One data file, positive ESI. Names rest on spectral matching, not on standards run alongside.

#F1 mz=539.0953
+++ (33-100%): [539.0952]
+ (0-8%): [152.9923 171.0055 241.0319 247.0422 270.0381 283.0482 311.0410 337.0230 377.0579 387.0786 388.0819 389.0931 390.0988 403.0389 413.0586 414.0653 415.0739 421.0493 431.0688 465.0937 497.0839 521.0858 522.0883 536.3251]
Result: Level 4: C23H15F3N8O3P+. Elutes at 242 s.

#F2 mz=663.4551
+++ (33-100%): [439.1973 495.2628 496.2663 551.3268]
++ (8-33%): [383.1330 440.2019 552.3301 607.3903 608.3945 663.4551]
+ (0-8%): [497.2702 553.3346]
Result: Neutral formula C42H63O4P ([M+H]+); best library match Tris(2,4-di-tert-butylphenyl)phosphate, SMILES CC(C)(C)c1ccc(OP(=O)(Oc2ccc(C(C)(C)C)cc2C(C)(C)C)Oc2ccc(C(C)(C)C)cc2C(C)(C)C)c(C(C)(C)C)c1. Class: Organic acids and derivatives / Organic phosphoric acids and derivatives. Elutes at 501 s.

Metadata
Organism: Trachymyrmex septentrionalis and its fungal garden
Acquired on: impact HD
Study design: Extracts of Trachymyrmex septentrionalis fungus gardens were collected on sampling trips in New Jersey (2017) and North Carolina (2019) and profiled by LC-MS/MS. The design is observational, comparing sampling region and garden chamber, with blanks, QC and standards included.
Material: fungus garden
Extract: dichloromethane:methanol 2:1
Latitude and longitude as deposited: 34.69 N, 78.62 W
Dataset: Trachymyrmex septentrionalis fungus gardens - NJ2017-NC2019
